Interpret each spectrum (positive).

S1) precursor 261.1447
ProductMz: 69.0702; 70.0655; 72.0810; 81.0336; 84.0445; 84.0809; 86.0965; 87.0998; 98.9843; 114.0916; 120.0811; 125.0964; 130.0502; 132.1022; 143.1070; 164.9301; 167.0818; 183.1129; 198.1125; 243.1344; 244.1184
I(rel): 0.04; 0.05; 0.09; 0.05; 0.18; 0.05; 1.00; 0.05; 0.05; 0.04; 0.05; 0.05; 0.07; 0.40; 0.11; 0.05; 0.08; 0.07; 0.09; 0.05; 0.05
Level 3: C11H20N2O5 | [M+H]+ | gamma-Glutamylleucine or isomer | CC(C)CC(NC(=O)CCC(N)C(=O)O)C(=O)O. Class: Carboxylic acids and derivatives. Eluted at 1.0 min.
Assigned peaks: 84.0445: C4H6NO+ (loss of C7H15NO4); 86.0965: C5H12N+ (loss of C6H9NO5); 130.0502: C5H8NO3+ (loss of C6H13NO2); 132.1022: C6H14NO2+ (loss of C5H7NO3); 198.1125: C10H16NO3+ (loss of CH5NO2); 243.1344: C11H19N2O4+ (loss of H2O); 244.1184: C11H18NO5+ (loss of NH3)

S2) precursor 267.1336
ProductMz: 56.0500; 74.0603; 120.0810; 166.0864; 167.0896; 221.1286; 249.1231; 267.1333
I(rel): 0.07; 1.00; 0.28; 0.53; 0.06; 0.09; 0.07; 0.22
[M+H]+, C13H18N2O4, CC(O)C(N)C(=O)NC(Cc1ccccc1)C(=O)O, H-Thr-Phe-OH [level 2]. Eluted at 1.0 min.
Assigned peaks: 56.0500: C3H6N+; 74.0603: C3H8NO+ (loss of C10H11NO3); 120.0810: C8H10N+ phenylalanine immonium; 166.0864: C9H12NO2+ (piece *NC(Cc1ccccc1)C(=O)O); 221.1286: C12H17N2O2+ (loss of CH2O2); 249.1231: C13H17N2O3+ (loss of H2O); 267.1333: precursor

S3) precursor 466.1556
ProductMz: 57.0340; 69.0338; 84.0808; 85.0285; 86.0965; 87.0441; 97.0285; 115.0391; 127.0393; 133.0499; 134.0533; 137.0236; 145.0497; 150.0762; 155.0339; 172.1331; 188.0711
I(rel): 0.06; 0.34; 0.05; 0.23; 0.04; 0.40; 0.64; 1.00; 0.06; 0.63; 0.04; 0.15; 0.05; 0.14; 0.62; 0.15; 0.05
Ion formula C18H28NO13+; adduct and structure open. Estimated probability 1.00. Eluted at 1.0 min.
Assigned peaks: 57.0340: C3H5O+; 69.0338: C4H5O+; 85.0285: C4H5O2+; 87.0441: C4H7O2+; 97.0285: C5H5O2+; 115.0391: C5H7O3+; 127.0393: C6H7O3+; 133.0499: C5H9O4+; 137.0236: C7H5O3+; 145.0497: C6H9O4+; 150.0762: C5H12NO4+; 155.0339: C7H7O4+; 172.1331: C9H18NO2+; 188.0711: C11H10NO2+

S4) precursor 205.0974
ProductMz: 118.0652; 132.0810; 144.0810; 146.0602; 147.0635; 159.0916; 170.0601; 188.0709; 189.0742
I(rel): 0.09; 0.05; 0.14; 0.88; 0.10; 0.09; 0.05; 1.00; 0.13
Level 2: Tryptophan | C11H12N2O2 | [M+H]+ | NC(Cc1c[nH]c2ccccc12)C(=O)O Could also be O=C(O)CNCc1c[nH]c2ccccc12. Compound class: Indoles and derivatives. Eluted at 1.0 min.
Assigned peaks: 118.0652: C8H8N+ (loss of C3H5NO2); 132.0810: C9H10N+ (loss of C2H3NO2); 144.0810: C10H10N+ (loss of CH3NO2); 146.0602: C9H8NO+ (loss of C2H5NO); 159.0916: C10H11N2+ (loss of CH2O2); 170.0601: C11H8NO+ (loss of H2O + NH3); 188.0709: C11H10NO2+ (loss of NH3)

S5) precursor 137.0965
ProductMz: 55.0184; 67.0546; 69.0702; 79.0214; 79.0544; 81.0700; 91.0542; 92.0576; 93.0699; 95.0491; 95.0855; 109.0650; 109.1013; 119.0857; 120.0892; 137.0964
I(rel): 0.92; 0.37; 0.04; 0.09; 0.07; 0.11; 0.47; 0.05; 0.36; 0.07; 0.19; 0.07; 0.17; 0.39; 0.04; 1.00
Ion formula C9H13O+; adduct and structure open. Possibly formed in the source. Estimated probability 0.99. Eluted at 1.0 min.
Assigned peaks: 55.0184: C3H3O+ (loss of C6H10); 67.0546: C5H7+ (loss of C4H6O); 69.0702: C5H9+ (loss of C4H4O); 79.0544: C6H7+ (loss of C3H6O); 81.0700: C6H9+ (loss of C3H4O); 91.0542: C7H7+ (loss of C2H6O); 93.0699: C7H9+ (loss of C2H4O); 95.0491: C6H7O+ (loss of C3H6); 95.0855: C7H11+ (loss of C2H2O); 109.0650: C7H9O+ (loss of C2H4); 109.1013: C8H13+ (loss of CO); 119.0857: C9H11+ (loss of H2O); 137.0964: precursor

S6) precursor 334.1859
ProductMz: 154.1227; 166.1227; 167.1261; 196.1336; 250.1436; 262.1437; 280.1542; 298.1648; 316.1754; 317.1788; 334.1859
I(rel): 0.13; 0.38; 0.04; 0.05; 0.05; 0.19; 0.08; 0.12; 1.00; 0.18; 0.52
C15H28NO7+; most likely C15H27NO7 as [M+H]+. No structure assigned. Estimated probability 0.92. Eluted at 1.1 min.
Assigned peaks: 154.1227: C9H16NO+ (loss of C6H12O6); 166.1227: C10H16NO+ (loss of C5H12O6); 196.1336: C11H18NO2+ (loss of C4H10O5); 250.1436: C14H20NO3+ (loss of CH8O4); 262.1437: C15H20NO3+ (loss of H8O4); 280.1542: C15H22NO4+ (loss of 3 H2O); 298.1648: C15H24NO5+ (loss of 2 H2O); 316.1754: C15H26NO6+ (loss of H2O); 334.1859: precursor

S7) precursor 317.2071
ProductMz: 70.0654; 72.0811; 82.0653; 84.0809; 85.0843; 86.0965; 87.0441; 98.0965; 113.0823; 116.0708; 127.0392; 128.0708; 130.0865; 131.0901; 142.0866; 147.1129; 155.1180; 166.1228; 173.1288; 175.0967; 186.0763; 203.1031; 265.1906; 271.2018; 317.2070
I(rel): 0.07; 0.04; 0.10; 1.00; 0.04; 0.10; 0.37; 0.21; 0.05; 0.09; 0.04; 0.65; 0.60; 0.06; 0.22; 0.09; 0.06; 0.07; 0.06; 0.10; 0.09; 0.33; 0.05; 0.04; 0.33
C15H29N2O5+; most likely C15H28N2O5 as [M+H]+. No structure assigned. Likely class: Carboxylic acids and derivatives. Estimated probability 0.84. Eluted at 1.2 min.
Assigned peaks: 70.0654: C4H8N+; 72.0811: C4H10N+; 82.0653: C5H8N+; 84.0809: C5H10N+; 86.0965: C5H12N+; 87.0441: C4H7O2+; 98.0965: C6H12N+; 116.0708: C5H10NO2+; 127.0392: C6H7O3+ (loss of C9H22N2O2); 128.0708: C6H10NO2+ (loss of C9H19NO3); 130.0865: C6H12NO2+ (loss of C9H17NO3); 142.0866: C7H12NO2+ (loss of C8H17NO3); 147.1129: C6H15N2O2+ (loss of C9H14O3); 155.1180: C8H15N2O+ (loss of C7H14O4); 166.1228: C10H16NO+ (loss of C5H13NO4); 173.1288: C8H17N2O2+ (loss of C7H12O3); 175.0967: C8H15O4+ (loss of C7H14N2O); 186.0763: C8H12NO4+ (loss of C7H17NO); 203.1031: C8H15N2O4+ (loss of C7H14O); 271.2018: C14H27N2O3+ (loss of CH2O2); 317.2070: precursor

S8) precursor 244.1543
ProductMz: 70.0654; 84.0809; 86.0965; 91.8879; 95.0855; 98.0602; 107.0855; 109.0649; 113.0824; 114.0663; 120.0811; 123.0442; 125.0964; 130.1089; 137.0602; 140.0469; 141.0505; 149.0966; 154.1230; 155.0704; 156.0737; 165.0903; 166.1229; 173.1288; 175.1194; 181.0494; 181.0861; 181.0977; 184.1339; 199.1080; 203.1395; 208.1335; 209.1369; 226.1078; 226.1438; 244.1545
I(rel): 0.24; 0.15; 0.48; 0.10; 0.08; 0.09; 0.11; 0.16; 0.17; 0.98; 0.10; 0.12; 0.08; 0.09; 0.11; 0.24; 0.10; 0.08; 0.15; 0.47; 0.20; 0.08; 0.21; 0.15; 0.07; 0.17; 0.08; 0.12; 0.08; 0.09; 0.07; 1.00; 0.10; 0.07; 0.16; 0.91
Ion formula C12H22NO4+; adduct and structure open. Estimated probability 0.94. Eluted at 1.3 min.
Assigned peaks: 70.0654: C4H8N+ (loss of C8H14O4); 84.0809: C5H10N+ (loss of C7H12O4); 86.0965: C5H12N+ (loss of C7H10O4); 95.0855: C7H11+ (loss of C5H11NO4); 98.0602: C5H8NO+ (loss of C7H14O3); 107.0855: C8H11+ (loss of C4H11NO4); 109.0649: C7H9O+ (loss of C5H13NO3); 120.0811: C8H10N+ (loss of C4H12O4); 123.0442: C7H7O2+ (loss of C5H15NO2); 125.0964: C8H13O+ (loss of C4H9NO3); 140.0469: C7H8O3+•; 149.0966: C10H13O+ (loss of C2H9NO3); 154.1230: C9H16NO+ (loss of C3H6O3); 155.0704: C8H11O3+ (loss of C4H11NO); 165.0903: C10H13O2+ (loss of C2H9NO2); 166.1229: C10H16NO+ (loss of C2H6O3); 181.0861: C10H13O3+ (loss of C2H9NO); 184.1339: C10H18NO2+ (loss of C2H4O2); 208.1335: C12H18NO2+ (loss of 2 H2O); 226.1438: C12H20NO3+ (loss of H2O); 244.1545: precursor
